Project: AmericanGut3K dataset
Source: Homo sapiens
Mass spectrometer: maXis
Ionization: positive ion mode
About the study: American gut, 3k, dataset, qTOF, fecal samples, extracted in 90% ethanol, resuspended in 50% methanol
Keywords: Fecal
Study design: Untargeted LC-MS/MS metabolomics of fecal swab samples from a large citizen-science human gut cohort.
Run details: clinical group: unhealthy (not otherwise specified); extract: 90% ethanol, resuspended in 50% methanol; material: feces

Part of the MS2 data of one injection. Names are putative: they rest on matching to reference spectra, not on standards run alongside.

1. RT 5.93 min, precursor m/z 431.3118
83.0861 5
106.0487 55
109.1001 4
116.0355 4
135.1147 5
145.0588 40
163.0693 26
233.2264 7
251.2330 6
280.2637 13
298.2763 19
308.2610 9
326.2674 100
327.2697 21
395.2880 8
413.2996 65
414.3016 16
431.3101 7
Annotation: C22H43N2O6+; most likely C22H42N2O6 as [M+H]+. No structure assigned.
Structure candidates for C22H42N2O6 [M+H]+, most likely first: N-3-hydroxy-13-methyl-hexadecanoyl glycyl-serine, CC(C)CCCCCCCCCCCC(O)CC(=O)NCC(=O)NC(CO)C(=O)O, p=46% | CCCCCCCCCCCCCCC(O)CC(=O)NCC(=O)NC(CO)C(=O)O (in silico), p=4% | something else, p=50%
Assigned peaks: 83.0861 C6H11+ | 106.0487 C3H8NO3+ | 135.1147 C10H15+ | 145.0588 C5H9N2O3+ | 163.0693 C5H11N2O4+ | 233.2264 C17H29+ | 280.2637 C18H34NO+ | 326.2674 C19H36NO3+ | 395.2880 C22H39N2O4+ (2 H2O lost) | 413.2996 C22H41N2O5+ (H2O lost) | 431.3101 C22H43N2O6+ precursor

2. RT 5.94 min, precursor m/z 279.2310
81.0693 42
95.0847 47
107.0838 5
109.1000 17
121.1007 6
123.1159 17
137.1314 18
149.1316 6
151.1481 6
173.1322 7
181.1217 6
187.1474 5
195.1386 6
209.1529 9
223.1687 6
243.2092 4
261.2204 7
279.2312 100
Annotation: [M+H]+ of FA 18:3, C18H30O2; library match, given at the level the spectrum supports. Double-bond position and branching are not determined.
Assigned peaks: 81.0693 C6H9+ | 95.0847 C7H11+ | 107.0838 C8H11+ | 109.1000 C8H13+ | 121.1007 C9H13+ | 123.1159 C9H15+ | 137.1314 C10H17+ | 149.1316 C11H17+ | 151.1481 C11H19+ | 181.1217 C11H17O2+ (C7H14 lost) | 209.1529 C13H21O2+ (C5H10 lost) | 223.1687 C14H23O2+ (C4H8 lost) | 243.2092 C18H27+ (2 H2O lost) | 261.2204 C18H29O+ (H2O lost) | 279.2312 C18H31O2+ precursor

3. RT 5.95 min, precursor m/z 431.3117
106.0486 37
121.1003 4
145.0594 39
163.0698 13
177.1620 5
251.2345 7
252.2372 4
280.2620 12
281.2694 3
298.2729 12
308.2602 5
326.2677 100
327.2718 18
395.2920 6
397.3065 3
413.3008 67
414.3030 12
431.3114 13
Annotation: C22H43N2O6+; most likely C22H42N2O6 as [M+H]+. No structure assigned.
Structure candidates for C22H42N2O6 [M+H]+, most likely first: N-3-hydroxy-13-methyl-hexadecanoyl glycyl-serine, CC(C)CCCCCCCCCCCC(O)CC(=O)NCC(=O)NC(CO)C(=O)O, p=46% | CCCCCCCCCCCCCCC(O)CC(=O)NCC(=O)NC(CO)C(=O)O (in silico), p=4% | something else, p=50%
Assigned peaks: 106.0486 C3H8NO3+ | 145.0594 C5H9N2O3+ | 163.0698 C5H11N2O4+ | 177.1620 C13H21+ | 251.2345 C17H31O+ | 280.2620 C18H34NO+ | 298.2729 C18H36NO2+ | 326.2677 C19H36NO3+ | 413.3008 C22H41N2O5+ (H2O lost) | 431.3114 C22H43N2O6+ precursor

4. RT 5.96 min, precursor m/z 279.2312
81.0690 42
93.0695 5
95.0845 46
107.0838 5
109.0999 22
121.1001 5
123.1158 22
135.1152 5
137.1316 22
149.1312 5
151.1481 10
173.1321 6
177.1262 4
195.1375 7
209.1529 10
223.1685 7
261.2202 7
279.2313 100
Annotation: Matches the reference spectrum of FA 18:3: C18H30O2, ion [M+H]+.
Assigned peaks: 81.0690 C6H9+ | 93.0695 C7H9+ | 95.0845 C7H11+ | 107.0838 C8H11+ | 109.0999 C8H13+ | 121.1001 C9H13+ | 123.1158 C9H15+ | 135.1152 C10H15+ | 137.1316 C10H17+ | 149.1312 C11H17+ | 151.1481 C11H19+ | 177.1262 C12H17O+ | 195.1375 C12H19O2+ (C6H12 lost) | 209.1529 C13H21O2+ (C5H10 lost) | 223.1685 C14H23O2+ (C4H8 lost) | 261.2202 C18H29O+ (H2O lost) | 279.2313 C18H31O2+ precursor

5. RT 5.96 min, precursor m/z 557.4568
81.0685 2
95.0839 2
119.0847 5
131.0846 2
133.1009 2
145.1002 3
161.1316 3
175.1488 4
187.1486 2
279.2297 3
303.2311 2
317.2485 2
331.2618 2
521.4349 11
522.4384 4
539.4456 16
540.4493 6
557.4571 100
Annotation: Best ion formula, uncertain: C36H61O4+.
Assigned peaks: 81.0685 C6H9+ | 95.0839 C7H11+ | 119.0847 C9H11+ | 131.0846 C10H11+ | 133.1009 C10H13+ | 145.1002 C11H13+ | 161.1316 C12H17+ | 279.2297 C18H31O2+ | 303.2311 C20H31O2+ | 331.2618 C22H35O2+ | 521.4349 C36H57O2+ (2 H2O lost) | 539.4456 C36H59O3+ (H2O lost) | 557.4571 C36H61O4+ precursor

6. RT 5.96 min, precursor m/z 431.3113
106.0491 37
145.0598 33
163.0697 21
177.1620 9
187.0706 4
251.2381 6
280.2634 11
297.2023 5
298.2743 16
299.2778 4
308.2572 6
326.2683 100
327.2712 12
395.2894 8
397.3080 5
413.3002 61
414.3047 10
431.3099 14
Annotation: C22H43N2O6+; most likely C22H42N2O6 as [M+H]+. No structure assigned.
Structure candidates for C22H42N2O6 [M+H]+, most likely first: N-3-hydroxy-13-methyl-hexadecanoyl glycyl-serine, CC(C)CCCCCCCCCCCC(O)CC(=O)NCC(=O)NC(CO)C(=O)O, p=46% | CCCCCCCCCCCCCCC(O)CC(=O)NCC(=O)NC(CO)C(=O)O (in silico), p=4% | something else, p=50%
Assigned peaks: 106.0491 C3H8NO3+ | 145.0598 C5H9N2O3+ | 163.0697 C5H11N2O4+ | 177.1620 C13H21+ | 187.0706 C7H11N2O4+ | 280.2634 C18H34NO+ | 298.2743 C18H36NO2+ | 308.2572 C19H34NO2+ | 326.2683 C19H36NO3+ | 395.2894 C22H39N2O4+ (2 H2O lost) | 413.3002 C22H41N2O5+ (H2O lost) | 431.3099 C22H43N2O6+ precursor

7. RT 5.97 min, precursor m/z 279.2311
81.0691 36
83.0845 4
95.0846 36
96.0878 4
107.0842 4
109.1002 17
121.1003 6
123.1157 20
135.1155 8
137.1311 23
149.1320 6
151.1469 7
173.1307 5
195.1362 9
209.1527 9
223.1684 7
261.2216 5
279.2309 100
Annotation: C18H30O2, [M+H]+: FA 18:3 or an isomer (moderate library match).
Assigned peaks: 81.0691 C6H9+ | 83.0845 C6H11+ | 95.0846 C7H11+ | 107.0842 C8H11+ | 109.1002 C8H13+ | 121.1003 C9H13+ | 123.1157 C9H15+ | 135.1155 C10H15+ | 137.1311 C10H17+ | 149.1320 C11H17+ | 151.1469 C11H19+ | 195.1362 C12H19O2+ (C6H12 lost) | 209.1527 C13H21O2+ (C5H10 lost) | 223.1684 C14H23O2+ (C4H8 lost) | 261.2216 C18H29O+ (H2O lost) | 279.2309 C18H31O2+ precursor

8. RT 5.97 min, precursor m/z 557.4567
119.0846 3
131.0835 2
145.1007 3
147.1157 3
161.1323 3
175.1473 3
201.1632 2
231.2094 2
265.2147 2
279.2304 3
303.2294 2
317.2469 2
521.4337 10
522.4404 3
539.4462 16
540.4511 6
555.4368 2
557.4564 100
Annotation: Ion formula C36H61O4+; adduct and structure open. Likely class: Fatty Acyls.
Assigned peaks: 119.0846 C9H11+ | 131.0835 C10H11+ | 145.1007 C11H13+ | 147.1157 C11H15+ | 161.1323 C12H17+ | 175.1473 C13H19+ | 201.1632 C15H21+ | 231.2094 C17H27+ | 265.2147 C17H29O2+ | 279.2304 C18H31O2+ | 303.2294 C20H31O2+ | 317.2469 C21H33O2+ | 521.4337 C36H57O2+ (2 H2O lost) | 539.4462 C36H59O3+ (H2O lost) | 557.4564 C36H61O4+ precursor

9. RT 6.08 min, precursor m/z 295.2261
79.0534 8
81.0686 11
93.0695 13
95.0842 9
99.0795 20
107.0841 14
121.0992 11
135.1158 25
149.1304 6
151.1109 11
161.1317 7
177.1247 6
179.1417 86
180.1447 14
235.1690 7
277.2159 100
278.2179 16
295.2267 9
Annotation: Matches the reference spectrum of FA 18:3;O: C18H30O3, ion [M+H]+.
Assigned peaks: 81.0686 C6H9+ | 93.0695 C7H9+ | 95.0842 C7H11+ | 99.0795 C6H11O+ | 107.0841 C8H11+ | 121.0992 C9H13+ | 135.1158 C10H15+ | 149.1304 C11H17+ | 151.1109 C10H15O+ | 161.1317 C12H17+ | 179.1417 C12H19O+ | 235.1690 C15H23O2+ (C3H8O lost) | 277.2159 C18H29O2+ (H2O lost) | 295.2267 C18H31O3+ precursor

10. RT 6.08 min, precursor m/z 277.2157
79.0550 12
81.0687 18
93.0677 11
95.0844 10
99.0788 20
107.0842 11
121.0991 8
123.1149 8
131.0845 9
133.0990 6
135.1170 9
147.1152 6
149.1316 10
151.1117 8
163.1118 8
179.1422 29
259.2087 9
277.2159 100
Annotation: Ion formula C18H29O2+; adduct and structure open.
Assigned peaks: 79.0550 C6H7+ | 81.0687 C6H9+ | 95.0844 C7H11+ | 99.0788 C6H11O+ | 107.0842 C8H11+ | 121.0991 C9H13+ | 123.1149 C9H15+ | 131.0845 C10H11+ | 135.1170 C10H15+ | 147.1152 C11H15+ | 149.1316 C11H17+ | 151.1117 C10H15O+ | 163.1118 C11H15O+ | 179.1422 C12H19O+ (C6H10O lost) | 277.2159 C18H29O2+ precursor

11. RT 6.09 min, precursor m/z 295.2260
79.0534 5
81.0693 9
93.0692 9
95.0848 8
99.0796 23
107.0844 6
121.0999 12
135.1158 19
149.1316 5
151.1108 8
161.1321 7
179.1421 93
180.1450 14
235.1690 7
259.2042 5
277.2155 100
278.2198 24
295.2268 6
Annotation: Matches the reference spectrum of FA 18:3;O: C18H30O3, ion [M+H]+.
Assigned peaks: 81.0693 C6H9+ | 93.0692 C7H9+ | 95.0848 C7H11+ | 99.0796 C6H11O+ | 107.0844 C8H11+ | 121.0999 C9H13+ | 135.1158 C10H15+ | 149.1316 C11H17+ | 151.1108 C10H15O+ | 161.1321 C12H17+ | 179.1421 C12H19O+ | 235.1690 C15H23O2+ (C3H8O lost) | 259.2042 C18H27O+ (2 H2O lost) | 277.2155 C18H29O2+ (H2O lost) | 295.2268 C18H31O3+ precursor

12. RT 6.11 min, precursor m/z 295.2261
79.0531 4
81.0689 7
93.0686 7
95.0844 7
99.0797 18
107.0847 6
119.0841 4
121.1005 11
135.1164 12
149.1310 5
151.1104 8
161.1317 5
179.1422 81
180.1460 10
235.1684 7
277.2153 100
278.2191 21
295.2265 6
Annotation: FA 18:3;O, C18H30O3, [M+H]+ (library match).
Assigned peaks: 81.0689 C6H9+ | 93.0686 C7H9+ | 95.0844 C7H11+ | 99.0797 C6H11O+ | 107.0847 C8H11+ | 119.0841 C9H11+ | 121.1005 C9H13+ | 135.1164 C10H15+ | 149.1310 C11H17+ | 151.1104 C10H15O+ | 161.1317 C12H17+ | 179.1422 C12H19O+ | 235.1684 C15H23O2+ (C3H8O lost) | 277.2153 C18H29O2+ (H2O lost) | 295.2265 C18H31O3+ precursor

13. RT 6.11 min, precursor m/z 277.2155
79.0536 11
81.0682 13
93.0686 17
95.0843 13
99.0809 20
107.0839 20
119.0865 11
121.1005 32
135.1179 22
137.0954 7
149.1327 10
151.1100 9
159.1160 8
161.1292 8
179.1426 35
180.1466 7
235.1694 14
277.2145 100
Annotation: Ion formula C18H29O2+; adduct and structure open.
Assigned peaks: 79.0536 C6H7+ | 81.0682 C6H9+ | 93.0686 C7H9+ | 95.0843 C7H11+ | 99.0809 C6H11O+ | 107.0839 C8H11+ | 121.1005 C9H13+ | 137.0954 C9H13O+ | 149.1327 C11H17+ | 151.1100 C10H15O+ | 159.1160 C12H15+ | 179.1426 C12H19O+ (C6H10O lost) | 235.1694 C15H23O2+ (C3H6 lost) | 277.2145 C18H29O2+ precursor

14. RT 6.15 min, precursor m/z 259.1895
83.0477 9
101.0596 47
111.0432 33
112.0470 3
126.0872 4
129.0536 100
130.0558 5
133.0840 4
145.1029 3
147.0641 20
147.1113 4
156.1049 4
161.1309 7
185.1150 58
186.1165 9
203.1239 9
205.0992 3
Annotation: [M+H]+, C14H26O4, CCCCOC(=O)CCCCC(=O)OCCCC, dibutyladipate [level 2] A positional isomer or stereoisomer could give the same spectrum.
Assigned peaks: 83.0477 C5H7O+ | 101.0596 C5H9O2+ | 111.0432 C6H7O2+ | 129.0536 C6H9O3+ | 147.0641 C6H11O4+ | 185.1150 C10H17O3+ (C4H10O lost)

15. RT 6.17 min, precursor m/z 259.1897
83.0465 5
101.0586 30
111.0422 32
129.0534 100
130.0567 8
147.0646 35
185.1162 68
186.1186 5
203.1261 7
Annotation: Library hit: dibutyladipate; C14H26O4; [M+H]+; CCCCOC(=O)CCCCC(=O)OCCCC.
Assigned peaks: 101.0586 C5H9O2+ | 111.0422 C6H7O2+ | 129.0534 C6H9O3+ | 147.0646 C6H11O4+ | 185.1162 C10H17O3+ (C4H10O lost) | 203.1261 C10H19O4+ (C4H8 lost)

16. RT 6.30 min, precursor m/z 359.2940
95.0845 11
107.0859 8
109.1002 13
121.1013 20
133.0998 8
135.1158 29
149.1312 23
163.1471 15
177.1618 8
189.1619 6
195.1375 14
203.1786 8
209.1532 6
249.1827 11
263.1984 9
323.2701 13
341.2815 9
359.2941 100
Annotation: Ion formula C24H39O2+; adduct and structure open.
Assigned peaks: 95.0845 C7H11+ | 107.0859 C8H11+ | 109.1002 C8H13+ | 121.1013 C9H13+ | 133.0998 C10H13+ | 135.1158 C10H15+ | 149.1312 C11H17+ | 163.1471 C12H19+ | 177.1618 C13H21+ | 189.1619 C14H21+ | 195.1375 C12H19O2+ | 203.1786 C15H23+ | 209.1532 C13H21O2+ | 249.1827 C16H25O2+ | 263.1984 C17H27O2+ (C7H12 lost) | 323.2701 C24H35+ (2 H2O lost) | 341.2815 C24H37O+ (H2O lost) | 359.2941 C24H39O2+ precursor

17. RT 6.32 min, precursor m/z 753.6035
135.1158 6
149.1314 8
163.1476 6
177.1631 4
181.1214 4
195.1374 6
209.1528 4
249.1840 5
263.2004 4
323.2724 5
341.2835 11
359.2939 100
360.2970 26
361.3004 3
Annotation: Ion formula C48H81O6+; adduct and structure open.
Assigned peaks: 135.1158 C10H15+ | 149.1314 C11H17+ | 163.1476 C12H19+ | 177.1631 C13H21+ | 195.1374 C12H19O2+ | 249.1840 C16H25O2+ | 263.2004 C17H27O2+ | 323.2724 C24H35+ | 341.2835 C24H37O+ | 359.2939 C24H39O2+

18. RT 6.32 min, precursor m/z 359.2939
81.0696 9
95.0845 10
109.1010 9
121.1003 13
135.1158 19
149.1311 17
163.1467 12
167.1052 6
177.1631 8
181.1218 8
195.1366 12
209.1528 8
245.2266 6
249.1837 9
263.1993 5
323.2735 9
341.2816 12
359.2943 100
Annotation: Ion formula C24H39O2+; adduct and structure open.
Assigned peaks: 81.0696 C6H9+ | 95.0845 C7H11+ | 109.1010 C8H13+ | 121.1003 C9H13+ | 135.1158 C10H15+ | 149.1311 C11H17+ | 163.1467 C12H19+ | 167.1052 C10H15O2+ | 177.1631 C13H21+ | 181.1218 C11H17O2+ | 195.1366 C12H19O2+ | 209.1528 C13H21O2+ | 245.2266 C18H29+ | 249.1837 C16H25O2+ | 263.1993 C17H27O2+ (C7H12 lost) | 323.2735 C24H35+ (2 H2O lost) | 341.2816 C24H37O+ (H2O lost) | 359.2943 C24H39O2+ precursor

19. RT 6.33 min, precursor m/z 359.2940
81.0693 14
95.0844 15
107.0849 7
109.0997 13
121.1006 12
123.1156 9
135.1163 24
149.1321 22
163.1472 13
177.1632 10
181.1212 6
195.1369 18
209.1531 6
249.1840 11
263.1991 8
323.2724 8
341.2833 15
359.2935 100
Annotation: Ion formula C24H39O2+; adduct and structure open. Likely class: Steroids and steroid derivatives.
Assigned peaks: 81.0693 C6H9+ | 95.0844 C7H11+ | 107.0849 C8H11+ | 109.0997 C8H13+ | 121.1006 C9H13+ | 123.1156 C9H15+ | 135.1163 C10H15+ | 149.1321 C11H17+ | 163.1472 C12H19+ | 177.1632 C13H21+ | 181.1212 C11H17O2+ | 195.1369 C12H19O2+ | 209.1531 C13H21O2+ | 249.1840 C16H25O2+ | 263.1991 C17H27O2+ (C7H12 lost) | 323.2724 C24H35+ (2 H2O lost) | 341.2833 C24H37O+ (H2O lost) | 359.2935 C24H39O2+ precursor

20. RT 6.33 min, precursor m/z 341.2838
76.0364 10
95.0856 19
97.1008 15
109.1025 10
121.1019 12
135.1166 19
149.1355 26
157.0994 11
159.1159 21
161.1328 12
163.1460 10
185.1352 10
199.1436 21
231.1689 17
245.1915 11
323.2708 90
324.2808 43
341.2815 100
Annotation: Ion formula C24H37O+; adduct and structure open.
Assigned peaks: 95.0856 C7H11+ | 97.1008 C7H13+ | 135.1166 C10H15+ | 157.0994 C12H13+ | 159.1159 C12H15+ | 161.1328 C12H17+ | 163.1460 C12H19+ | 323.2708 C24H35+ (H2O lost) | 341.2815 C24H37O+ precursor

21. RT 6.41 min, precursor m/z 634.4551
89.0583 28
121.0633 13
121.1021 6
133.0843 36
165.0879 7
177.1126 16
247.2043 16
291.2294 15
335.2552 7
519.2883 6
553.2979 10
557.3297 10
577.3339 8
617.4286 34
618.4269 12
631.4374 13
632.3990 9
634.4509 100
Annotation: Ion formula C33H64NO10+; adduct and structure open.
Assigned peaks: 89.0583 C4H9O2+ | 121.0633 C8H9O+ | 133.0843 C6H13O3+ | 247.2043 C17H27O+ | 291.2294 C19H31O2+ | 335.2552 C21H35O3+ | 634.4509 C33H64NO10+ precursor

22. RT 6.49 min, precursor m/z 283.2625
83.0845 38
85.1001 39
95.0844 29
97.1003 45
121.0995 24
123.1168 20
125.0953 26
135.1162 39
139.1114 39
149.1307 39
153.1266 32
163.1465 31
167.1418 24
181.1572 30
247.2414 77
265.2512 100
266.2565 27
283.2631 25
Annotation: Ion formula C18H35O2+; adduct and structure open. May be an in-source fragment.
Assigned peaks: 83.0845 C6H11+ | 85.1001 C6H13+ | 95.0844 C7H11+ | 97.1003 C7H13+ | 121.0995 C9H13+ | 123.1168 C9H15+ | 125.0953 C8H13O+ | 135.1162 C10H15+ | 139.1114 C9H15O+ | 149.1307 C11H17+ | 153.1266 C10H17O+ | 167.1418 C11H19O+ | 181.1572 C12H21O+ | 247.2414 C18H31+ (2 H2O lost) | 265.2512 C18H33O+ (H2O lost) | 283.2631 C18H35O2+ precursor

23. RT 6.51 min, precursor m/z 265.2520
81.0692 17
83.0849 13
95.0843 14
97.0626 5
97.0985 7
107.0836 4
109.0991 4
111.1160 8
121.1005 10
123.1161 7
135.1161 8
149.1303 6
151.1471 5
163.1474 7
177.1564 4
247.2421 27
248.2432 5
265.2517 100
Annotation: Ion formula C18H33O+; adduct and structure open. Likely class: Fatty Acyls.
Assigned peaks: 81.0692 C6H9+ | 83.0849 C6H11+ | 95.0843 C7H11+ | 107.0836 C8H11+ | 111.1160 C8H15+ | 121.1005 C9H13+ | 123.1161 C9H15+ | 135.1161 C10H15+ | 149.1303 C11H17+ | 151.1471 C11H19+ | 163.1474 C12H19+ | 247.2421 C18H31+ (H2O lost) | 265.2517 C18H33O+ precursor

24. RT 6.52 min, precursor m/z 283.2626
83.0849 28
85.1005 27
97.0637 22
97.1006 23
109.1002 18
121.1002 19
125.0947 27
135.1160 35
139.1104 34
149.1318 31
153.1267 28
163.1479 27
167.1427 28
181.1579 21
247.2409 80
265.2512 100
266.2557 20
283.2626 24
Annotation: Ion formula C18H35O2+; adduct and structure open. May be an in-source fragment.
Assigned peaks: 83.0849 C6H11+ | 85.1005 C6H13+ | 97.0637 C6H9O+ | 97.1006 C7H13+ | 109.1002 C8H13+ | 121.1002 C9H13+ | 125.0947 C8H13O+ | 135.1160 C10H15+ | 139.1104 C9H15O+ | 149.1318 C11H17+ | 153.1267 C10H17O+ | 167.1427 C11H19O+ | 181.1579 C12H21O+ | 247.2409 C18H31+ (2 H2O lost) | 265.2512 C18H33O+ (H2O lost) | 283.2626 C18H35O2+ precursor

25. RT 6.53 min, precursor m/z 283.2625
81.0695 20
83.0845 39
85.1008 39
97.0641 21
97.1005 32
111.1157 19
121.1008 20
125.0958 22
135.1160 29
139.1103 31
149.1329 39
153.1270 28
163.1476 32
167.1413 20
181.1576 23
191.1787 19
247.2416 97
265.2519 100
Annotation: Ion formula C18H35O2+; adduct and structure open.
Assigned peaks: 81.0695 C6H9+ | 83.0845 C6H11+ | 85.1008 C6H13+ | 97.0641 C6H9O+ | 97.1005 C7H13+ | 111.1157 C8H15+ | 121.1008 C9H13+ | 125.0958 C8H13O+ | 135.1160 C10H15+ | 139.1103 C9H15O+ | 149.1329 C11H17+ | 153.1270 C10H17O+ | 167.1413 C11H19O+ | 181.1576 C12H21O+ | 247.2416 C18H31+ (2 H2O lost) | 265.2519 C18H33O+ (H2O lost)

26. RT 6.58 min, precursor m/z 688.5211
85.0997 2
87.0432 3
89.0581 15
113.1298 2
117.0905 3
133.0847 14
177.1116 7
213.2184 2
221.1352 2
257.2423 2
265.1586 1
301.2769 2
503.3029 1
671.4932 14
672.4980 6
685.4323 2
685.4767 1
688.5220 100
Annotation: C34H74NO12+; most likely C34H70O12 as [M+NH4]+. No structure assigned.
Structure candidates for C34H70O12 [M+NH4]+, most likely first: CCCCCCCCCCCCOCCOCCOCCOCCOCCOCCOCCOCCOCCOCCOCCO, p=48% | something else, p=52%
Assigned peaks: 85.0997 C6H13+ | 87.0432 C4H7O2+ | 89.0581 C4H9O2+ | 117.0905 C6H13O2+ | 133.0847 C6H13O3+ | 177.1116 C8H17O4+ | 213.2184 C14H29O+ | 265.1586 C19H21O+ | 503.3029 C22H47O12+ | 671.4932 C34H71O12+ (NH3 lost) | 688.5220 C34H74NO12+ precursor

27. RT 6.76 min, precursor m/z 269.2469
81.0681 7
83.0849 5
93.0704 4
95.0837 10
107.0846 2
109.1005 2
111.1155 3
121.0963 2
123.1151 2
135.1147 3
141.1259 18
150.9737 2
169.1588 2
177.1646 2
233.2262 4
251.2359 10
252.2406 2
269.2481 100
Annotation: Ion formula C17H33O2+; adduct and structure open.
Assigned peaks: 81.0681 C6H9+ | 83.0849 C6H11+ | 93.0704 C7H9+ | 95.0837 C7H11+ | 107.0846 C8H11+ | 109.1005 C8H13+ | 111.1155 C8H15+ | 123.1151 C9H15+ | 135.1147 C10H15+ | 141.1259 C9H17O+ | 169.1588 C11H21O+ | 233.2262 C17H29+ (2 H2O lost) | 251.2359 C17H31O+ (H2O lost) | 269.2481 C17H33O2+ precursor

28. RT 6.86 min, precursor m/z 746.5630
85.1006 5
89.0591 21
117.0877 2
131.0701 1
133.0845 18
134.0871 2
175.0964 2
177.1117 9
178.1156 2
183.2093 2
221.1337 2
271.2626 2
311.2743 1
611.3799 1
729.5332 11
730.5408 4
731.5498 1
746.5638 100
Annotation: C37H80NO13+; most likely C37H76O13 as [M+NH4]+. No structure assigned. Likely class: Organooxygen compounds.
Structure candidates for C37H76O13 [M+NH4]+, most likely first: CCCCCCCCCCCCCOCCOCCOCCOCCOCCOCCOCCOCCOCCOCCOCCOCCO, p=34% | CC(C)CCCCCCCCCCOCCOCCOCCOCCOCCOCCOCCOCCOCCOCCOCCOCCO, p=6% | something else, p=60%
Assigned peaks: 85.1006 C6H13+ | 89.0591 C4H9O2+ | 131.0701 C6H11O3+ | 133.0845 C6H13O3+ | 175.0964 C8H15O4+ | 177.1117 C8H17O4+ | 183.2093 C13H27+ | 271.2626 C17H35O2+ | 729.5332 C37H77O13+ (NH3 lost) | 746.5638 C37H80NO13+ precursor

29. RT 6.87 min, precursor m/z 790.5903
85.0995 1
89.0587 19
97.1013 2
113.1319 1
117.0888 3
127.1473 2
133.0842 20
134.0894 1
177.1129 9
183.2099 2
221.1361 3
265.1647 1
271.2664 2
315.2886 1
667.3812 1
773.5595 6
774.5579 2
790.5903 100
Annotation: Ion formula C39H84NO14+; adduct and structure open.
Assigned peaks: 85.0995 C6H13+ | 89.0587 C4H9O2+ | 97.1013 C7H13+ | 113.1319 C8H17+ | 127.1473 C9H19+ | 133.0842 C6H13O3+ | 183.2099 C13H27+ | 221.1361 C10H21O5+ | 265.1647 C12H25O6+ | 315.2886 C19H39O3+ | 773.5595 C39H81O14+ (NH3 lost) | 774.5579 C38H80NO14+ (CH4 lost) | 790.5903 C39H84NO14+ precursor
